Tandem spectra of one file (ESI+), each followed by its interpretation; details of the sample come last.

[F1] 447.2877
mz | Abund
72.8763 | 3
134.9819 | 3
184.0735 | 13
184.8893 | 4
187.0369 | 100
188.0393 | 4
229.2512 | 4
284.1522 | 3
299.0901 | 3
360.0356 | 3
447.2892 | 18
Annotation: Composition C28H40NaO3+; not identified further. Likely class: Prenol lipids. Another ion of the same compound would help confirm this. (p = 0.97). Retention 8.8 min.
Peaks: 447.2892 = precursor | 187.0369 = C9H8NaO3+

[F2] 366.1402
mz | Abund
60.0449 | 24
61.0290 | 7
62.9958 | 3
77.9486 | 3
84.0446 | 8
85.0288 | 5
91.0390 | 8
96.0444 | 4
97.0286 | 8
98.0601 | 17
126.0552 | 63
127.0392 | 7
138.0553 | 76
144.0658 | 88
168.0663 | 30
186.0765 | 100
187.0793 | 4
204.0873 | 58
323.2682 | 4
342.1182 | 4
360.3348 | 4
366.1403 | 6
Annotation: Composition C14H24NO10+; not identified further. Likely class: Organooxygen compounds. (p = 1.00). Retention 8.7 min.
Peaks: 366.1403 = precursor | 204.0873 = C8H14NO5+ (C6H10O5 lost) | 186.0765 = C8H12NO4+ (C6H12O6 lost) | 168.0663 = C8H10NO3+ (C6H14O7 lost) | 144.0658 = C6H10NO3+ | 138.0553 = C7H8NO2+ | 127.0392 = C6H7O3+ | 126.0552 = C6H8NO2+ | 98.0601 = C5H8NO+ | 97.0286 = C5H5O2+ | 96.0444 = C5H6NO+ | 91.0390 = C3H7O3+ | 85.0288 = C4H5O2+ | 84.0446 = C4H6NO+ | 61.0290 = C2H5O2+ | 60.0449 = C2H6NO+

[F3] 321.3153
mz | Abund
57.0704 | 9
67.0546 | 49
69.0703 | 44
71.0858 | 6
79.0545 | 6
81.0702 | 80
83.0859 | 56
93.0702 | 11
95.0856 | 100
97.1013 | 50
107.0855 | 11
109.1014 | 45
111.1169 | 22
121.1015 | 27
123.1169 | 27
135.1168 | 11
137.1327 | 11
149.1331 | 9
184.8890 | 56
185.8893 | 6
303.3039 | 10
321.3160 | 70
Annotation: Composition C22H41O+; not identified further. (p = 1.00). Retention 8.9 min.
Peaks: 321.3160 = precursor | 149.1331 = C11H17+ (C11H24O lost) | 137.1327 = C10H17+ (C12H24O lost) | 135.1168 = C10H15+ (C12H26O lost) | 123.1169 = C9H15+ (C13H26O lost) | 121.1015 = C9H13+ | 111.1169 = C8H15+ | 109.1014 = C8H13+ | 107.0855 = C8H11+ | 97.1013 = C7H13+ | 95.0856 = C7H11+ | 93.0702 = C7H9+ | 83.0859 = C6H11+ | 81.0702 = C6H9+ | 79.0545 = C6H7+ | 71.0858 = C5H11+ | 69.0703 = C5H9+ | 67.0546 = C5H7+ | 57.0704 = C4H9+

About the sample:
Organism or sample type: Mus musculus
Mass spectrometer: Q Exactive
Preparation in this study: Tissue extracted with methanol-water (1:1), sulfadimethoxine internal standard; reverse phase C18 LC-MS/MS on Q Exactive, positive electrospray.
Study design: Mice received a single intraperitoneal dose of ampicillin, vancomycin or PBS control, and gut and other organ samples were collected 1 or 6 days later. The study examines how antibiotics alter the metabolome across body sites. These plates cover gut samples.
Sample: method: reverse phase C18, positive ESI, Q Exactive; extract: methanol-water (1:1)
Dataset: ABX 3D Mouse Plates 1-16
